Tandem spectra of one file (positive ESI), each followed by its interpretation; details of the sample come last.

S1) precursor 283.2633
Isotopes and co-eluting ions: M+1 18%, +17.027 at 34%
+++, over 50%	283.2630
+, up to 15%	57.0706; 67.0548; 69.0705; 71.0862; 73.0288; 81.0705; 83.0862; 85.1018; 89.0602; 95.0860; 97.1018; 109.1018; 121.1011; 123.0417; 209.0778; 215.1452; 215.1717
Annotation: Ion formula C18H35O2+; adduct and structure open. Elutes at 266 s.
Fragment ions: 57.0706: C4H9+; 67.0548: C5H7+; 69.0705: C5H9+; 71.0862: C5H11+; 73.0288: C3H5O2+; 81.0705: C6H9+; 83.0862: C6H11+; 85.1018: C6H13+ (loss of C12H22O2); 95.0860: C7H11+ (loss of C11H24O2); 97.1018: C7H13+ (loss of C11H22O2); 109.1018: C8H13+ (loss of C10H22O2); 121.1011: C9H13+ (loss of C9H22O2); 283.2630: C18H35O2+ (precursor)

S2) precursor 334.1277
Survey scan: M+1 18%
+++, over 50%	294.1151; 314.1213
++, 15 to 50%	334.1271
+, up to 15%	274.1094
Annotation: No confident match or formula. Elutes at 231 s.

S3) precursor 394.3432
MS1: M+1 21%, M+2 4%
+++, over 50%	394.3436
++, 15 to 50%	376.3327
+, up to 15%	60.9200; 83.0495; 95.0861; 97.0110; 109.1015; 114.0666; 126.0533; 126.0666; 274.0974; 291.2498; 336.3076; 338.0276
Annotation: Tentative composition C23H44N3O2+. Elutes at 241 s.
Fragment ions: 114.0666: C4H8N3O+; 126.0666: C5H8N3O+; 376.3327: C23H42N3O+ (loss of H2O); 394.3436: C23H44N3O2+ (precursor)

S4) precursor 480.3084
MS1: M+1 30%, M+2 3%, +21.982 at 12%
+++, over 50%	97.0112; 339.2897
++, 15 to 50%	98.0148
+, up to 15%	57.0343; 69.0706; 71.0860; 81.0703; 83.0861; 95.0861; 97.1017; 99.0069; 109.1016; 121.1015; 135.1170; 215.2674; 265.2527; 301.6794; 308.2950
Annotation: LPE 18:1, C23H46NO7P, [M+H]+; lysophosphatidylethanolamine by its class-specific fragments. Elutes at 210 s.
Fragment ions: 69.0706: C5H9+; 83.0861: C6H11+; 95.0861: C7H11+; 109.1016: C8H13+; 121.1015: C9H13+; 339.2897: C21H39O3+ (loss of C2H8NO4P)

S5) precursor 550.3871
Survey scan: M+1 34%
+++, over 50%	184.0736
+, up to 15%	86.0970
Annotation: [M+H]+ of LPC 20:1, C28H56NO7P. Elutes at 268 s.
Fragment ions: 86.0970: C5H12N+; 184.0736: C5H15NO4P+

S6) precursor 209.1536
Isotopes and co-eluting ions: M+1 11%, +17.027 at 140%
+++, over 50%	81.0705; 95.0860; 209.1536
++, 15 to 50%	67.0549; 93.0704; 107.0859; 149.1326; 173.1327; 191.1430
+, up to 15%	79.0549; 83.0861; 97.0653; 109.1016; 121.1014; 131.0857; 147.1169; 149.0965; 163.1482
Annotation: Ion formula C13H21O2+; adduct and structure open. Elutes at 283 s.
Fragment ions: 67.0549: C5H7+ (loss of C8H14O2); 79.0549: C6H7+ (loss of C7H14O2); 81.0705: C6H9+ (loss of C7H12O2); 83.0861: C6H11+ (loss of C7H10O2); 93.0704: C7H9+ (loss of C6H12O2); 95.0860: C7H11+ (loss of C6H10O2); 97.0653: C6H9O+ (loss of C7H12O); 107.0859: C8H11+ (loss of C5H10O2); 109.1016: C8H13+ (loss of C5H8O2); 121.1014: C9H13+ (loss of C4H8O2); 131.0857: C10H11+ (loss of C3H10O2); 147.1169: C11H15+ (loss of C2H6O2); 149.0965: C10H13O+ (loss of C3H8O); 149.1326: C11H17+ (loss of C2H4O2); 163.1482: C12H19+ (loss of CH2O2); 173.1327: C13H17+ (loss of 2 H2O); 191.1430: C13H19O+ (loss of H2O); 209.1536: C13H21O2+ (precursor)

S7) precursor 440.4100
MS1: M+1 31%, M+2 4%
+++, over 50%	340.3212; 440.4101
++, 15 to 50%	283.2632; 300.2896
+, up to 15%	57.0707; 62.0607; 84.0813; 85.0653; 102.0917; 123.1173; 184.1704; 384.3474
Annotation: Ion formula C27H54NO3+; adduct and structure open. Elutes at 270 s.
Fragment ions: 62.0607: C2H8NO+; 85.0653: C5H9O+; 102.0917: C5H12NO+; 123.1173: C9H15+; 283.2632: C18H35O2+ (loss of C9H19NO); 340.3212: C21H42NO2+ (loss of C6H12O); 440.4101: C27H54NO3+ (precursor)

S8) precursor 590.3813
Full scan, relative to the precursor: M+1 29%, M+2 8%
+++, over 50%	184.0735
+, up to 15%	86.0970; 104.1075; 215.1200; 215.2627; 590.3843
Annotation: Ion formula C30H57NO8P+; adduct and structure open. Elutes at 207 s.
Fragment ions: 86.0970: C5H12N+; 104.1075: C5H14NO+; 184.0735: C5H15NO4P+; 590.3843: C30H57NO8P+ (precursor)

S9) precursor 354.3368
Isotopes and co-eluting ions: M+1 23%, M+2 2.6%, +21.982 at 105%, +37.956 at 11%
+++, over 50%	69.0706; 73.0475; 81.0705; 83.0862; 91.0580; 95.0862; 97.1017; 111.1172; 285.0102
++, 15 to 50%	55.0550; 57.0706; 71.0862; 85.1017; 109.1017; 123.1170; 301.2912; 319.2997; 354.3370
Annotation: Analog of FA 22:1 amide; mass difference +15.9949, +O. So [M+H]+ of C22H43NO2. Treat the relationship as a lead only. Elutes at 258 s.
Fragment ions: 55.0550: C4H7+; 57.0706: C4H9+; 69.0706: C5H9+; 71.0862: C5H11+; 81.0705: C6H9+; 83.0862: C6H11+; 85.1017: C6H13+; 95.0862: C7H11+; 97.1017: C7H13+; 109.1017: C8H13+; 111.1172: C8H15+; 123.1170: C9H15+; 319.2997: C22H39O+ (loss of H2O + NH3); 354.3370: C22H44NO2+ (precursor)

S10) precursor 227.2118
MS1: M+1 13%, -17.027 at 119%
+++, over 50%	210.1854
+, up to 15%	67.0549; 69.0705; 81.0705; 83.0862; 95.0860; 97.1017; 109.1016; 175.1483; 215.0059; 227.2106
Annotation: Ion formula C13H27N2O+; adduct and structure open. Elutes at 281 s.
Fragment ions: 81.0705: C6H9+ (loss of C7H18N2O); 95.0860: C7H11+ (loss of C6H16N2O); 109.1016: C8H13+ (loss of C5H14N2O); 210.1854: C13H24NO+ (loss of NH3); 227.2106: C13H27N2O+ (precursor)

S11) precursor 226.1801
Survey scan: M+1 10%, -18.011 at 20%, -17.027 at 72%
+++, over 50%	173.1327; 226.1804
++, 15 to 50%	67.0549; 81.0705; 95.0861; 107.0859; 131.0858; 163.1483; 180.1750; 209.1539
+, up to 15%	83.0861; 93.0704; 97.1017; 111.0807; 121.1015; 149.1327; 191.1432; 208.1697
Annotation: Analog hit: Brassylic acid | O=C(O)CCCCCCCCCCCC(=O)O | [M+H-H2O]+ | delta -0.9840 | +HN -O. Ion formula C13H24NO2+. Likely change: O replaced by NH (such as acid to amide). The link is tentative. Elutes at 282 s.
Fragment ions: 81.0705: C6H9+ (loss of C7H15NO2); 83.0861: C6H11+ (loss of C7H13NO2); 93.0704: C7H9+ (loss of C6H15NO2); 95.0861: C7H11+ (loss of C6H13NO2); 97.1017: C7H13+ (loss of C6H11NO2); 107.0859: C8H11+ (loss of C5H13NO2); 111.0807: C7H11O+ (loss of C6H13NO); 121.1015: C9H13+ (loss of C4H11NO2); 131.0858: C10H11+ (loss of C3H13NO2); 149.1327: C11H17+ (loss of C2H7NO2); 163.1483: C12H19+ (loss of CH5NO2); 173.1327: C13H17+ (loss of 2 H2O + NH3); 180.1750: C12H22N+ (loss of CH2O2); 191.1432: C13H19O+ (loss of H2O + NH3); 208.1697: C13H22NO+ (loss of H2O); 209.1539: C13H21O2+ (loss of NH3); 226.1804: C13H24NO2+ (precursor)

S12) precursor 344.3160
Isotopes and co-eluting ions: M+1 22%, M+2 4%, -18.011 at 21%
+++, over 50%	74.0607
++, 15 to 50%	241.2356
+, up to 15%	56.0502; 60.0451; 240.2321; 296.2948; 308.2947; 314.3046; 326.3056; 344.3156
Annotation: Ion C20H42NO3+, likely [M+H]+ of C20H41NO3; structure open. Elutes at 260 s.
Fragment ions: 60.0451: C2H6NO+; 74.0607: C3H8NO+; 296.2948: C19H38NO+ (loss of CH4O2); 344.3156: C20H42NO3+ (precursor)

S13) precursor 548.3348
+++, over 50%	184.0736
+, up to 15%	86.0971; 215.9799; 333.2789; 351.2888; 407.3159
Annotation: Ion formula C27H51NO8P+; adduct and structure open. Elutes at 207 s.
Fragment ions: 86.0971: C5H12N+; 184.0736: C5H15NO4P+; 407.3159: C25H43O4+ (loss of C2H8NO4P)

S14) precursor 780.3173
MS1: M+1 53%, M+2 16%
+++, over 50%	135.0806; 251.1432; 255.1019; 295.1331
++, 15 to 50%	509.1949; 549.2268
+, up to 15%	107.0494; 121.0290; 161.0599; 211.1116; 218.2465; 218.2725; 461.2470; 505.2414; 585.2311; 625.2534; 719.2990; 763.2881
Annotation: Unknown. Elutes at 281 s.

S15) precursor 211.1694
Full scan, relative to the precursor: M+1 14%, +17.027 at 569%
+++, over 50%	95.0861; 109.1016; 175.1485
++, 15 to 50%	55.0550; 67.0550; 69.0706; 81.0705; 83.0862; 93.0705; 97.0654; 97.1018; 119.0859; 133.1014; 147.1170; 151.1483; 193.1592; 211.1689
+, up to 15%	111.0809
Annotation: Ion formula C13H23O2+; adduct and structure open. Elutes at 288 s.
Fragment ions: 55.0550: C4H7+ (loss of C9H16O2); 67.0550: C5H7+ (loss of C8H16O2); 69.0706: C5H9+ (loss of C8H14O2); 81.0705: C6H9+ (loss of C7H14O2); 83.0862: C6H11+ (loss of C7H12O2); 93.0705: C7H9+ (loss of C6H14O2); 95.0861: C7H11+ (loss of C6H12O2); 97.0654: C6H9O+ (loss of C7H14O); 97.1018: C7H13+ (loss of C6H10O2); 109.1016: C8H13+ (loss of C5H10O2); 111.0809: C7H11O+ (loss of C6H12O); 133.1014: C10H13+ (loss of C3H10O2); 147.1170: C11H15+ (loss of C2H8O2); 151.1483: C11H19+ (loss of C2H4O2); 175.1485: C13H19+ (loss of 2 H2O); 193.1592: C13H21O+ (loss of H2O); 211.1689: C13H23O2+ (precursor)

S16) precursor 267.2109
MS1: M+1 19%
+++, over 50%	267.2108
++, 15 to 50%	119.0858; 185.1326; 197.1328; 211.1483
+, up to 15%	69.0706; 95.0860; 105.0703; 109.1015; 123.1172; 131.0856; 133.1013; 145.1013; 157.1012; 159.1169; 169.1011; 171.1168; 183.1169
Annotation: Ion formula C20H27+; adduct and structure open. Elutes at 264 s.
Fragment ions: 69.0706: C5H9+ (loss of C15H18); 95.0860: C7H11+ (loss of C13H16); 105.0703: C8H9+ (loss of C12H18); 109.1015: C8H13+ (loss of C12H14); 119.0858: C9H11+ (loss of C11H16); 123.1172: C9H15+ (loss of C11H12); 131.0856: C10H11+ (loss of C10H16); 133.1013: C10H13+ (loss of C10H14); 145.1013: C11H13+ (loss of C9H14); 157.1012: C12H13+ (loss of C8H14); 159.1169: C12H15+ (loss of C8H12); 169.1011: C13H13+ (loss of C7H14); 171.1168: C13H15+ (loss of C7H12); 183.1169: C14H15+ (loss of C6H12); 185.1326: C14H17+ (loss of C6H10); 197.1328: C15H17+ (loss of C5H10); 211.1483: C16H19+ (loss of C4H8); 267.2108: C20H27+ (precursor)

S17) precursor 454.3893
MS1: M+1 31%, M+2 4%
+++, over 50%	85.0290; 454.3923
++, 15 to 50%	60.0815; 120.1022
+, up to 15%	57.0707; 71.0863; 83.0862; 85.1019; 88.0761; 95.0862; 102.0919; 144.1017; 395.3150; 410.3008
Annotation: [M+H]+ of CAR 20:1, C27H51NO4 (rule-based lipid annotation). Elutes at 260 s.
Fragment ions: 57.0707: C4H9+; 60.0815: C3H10N+; 85.0290: C4H5O2+; 120.1022: C5H14NO2+; 454.3923: C27H52NO4+ (precursor)

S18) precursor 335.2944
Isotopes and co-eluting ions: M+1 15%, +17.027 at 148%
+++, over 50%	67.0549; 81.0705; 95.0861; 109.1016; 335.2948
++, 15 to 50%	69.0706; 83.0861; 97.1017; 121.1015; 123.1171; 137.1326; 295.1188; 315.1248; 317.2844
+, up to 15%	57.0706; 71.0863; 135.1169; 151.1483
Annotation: Ion formula C22H39O2+; adduct and structure open. Elutes at 199 s.
Fragment ions: 57.0706: C4H9+; 67.0549: C5H7+; 69.0706: C5H9+; 71.0863: C5H11+; 81.0705: C6H9+; 83.0861: C6H11+; 95.0861: C7H11+; 97.1017: C7H13+; 109.1016: C8H13+; 121.1015: C9H13+; 123.1171: C9H15+; 135.1169: C10H15+; 137.1326: C10H17+ (loss of C12H22O2); 151.1483: C11H19+ (loss of C11H20O2); 317.2844: C22H37O+ (loss of H2O); 335.2948: C22H39O2+ (precursor)

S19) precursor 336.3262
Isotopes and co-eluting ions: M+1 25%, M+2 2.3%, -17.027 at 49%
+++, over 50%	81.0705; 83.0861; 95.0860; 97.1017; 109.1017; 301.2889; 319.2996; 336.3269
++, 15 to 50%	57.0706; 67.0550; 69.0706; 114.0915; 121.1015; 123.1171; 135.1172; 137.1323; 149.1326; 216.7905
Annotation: Ion formula C22H42NO+; adduct and structure open. Elutes at 260 s.
Fragment ions: 57.0706: C4H9+; 67.0550: C5H7+; 69.0706: C5H9+; 81.0705: C6H9+; 83.0861: C6H11+; 95.0860: C7H11+; 97.1017: C7H13+; 109.1017: C8H13+; 114.0915: C6H12NO+; 121.1015: C9H13+; 123.1171: C9H15+; 135.1172: C10H15+; 137.1323: C10H17+ (loss of C12H25NO); 149.1326: C11H17+ (loss of C11H25NO); 319.2996: C22H39O+ (loss of NH3); 336.3269: C22H42NO+ (precursor)

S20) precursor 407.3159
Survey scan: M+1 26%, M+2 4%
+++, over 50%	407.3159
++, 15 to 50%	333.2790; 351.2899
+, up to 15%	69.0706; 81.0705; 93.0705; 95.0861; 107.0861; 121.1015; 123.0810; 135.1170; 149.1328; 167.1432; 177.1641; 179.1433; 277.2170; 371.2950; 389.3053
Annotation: Ion formula C25H43O4+; adduct and structure open. Elutes at 218 s.
Fragment ions: 69.0706: C5H9+; 81.0705: C6H9+; 93.0705: C7H9+; 95.0861: C7H11+; 107.0861: C8H11+; 121.1015: C9H13+; 123.0810: C8H11O+; 135.1170: C10H15+; 149.1328: C11H17+; 167.1432: C11H19O+; 177.1641: C13H21+; 179.1433: C12H19O+; 277.2170: C18H29O2+ (loss of C7H14O2); 333.2790: C22H37O2+ (loss of C3H6O2); 351.2899: C22H39O3+ (loss of C3H4O); 371.2950: C25H39O2+ (loss of 2 H2O); 389.3053: C25H41O3+ (loss of H2O); 407.3159: C25H43O4+ (precursor)

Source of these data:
Sample origin: Danio rerio
MS platform: Thermo Q Exactive HF-X Orbitrap
Run details: time: 4 weeks; genotype: tango2 mutant; method: reversed phase C18, positive/negative switching, lipidomics; material: muscle; chromatography: Reversed phase; ACQUITY UPLC BEH C18 (100 x 2.1mm,1.7um)
Data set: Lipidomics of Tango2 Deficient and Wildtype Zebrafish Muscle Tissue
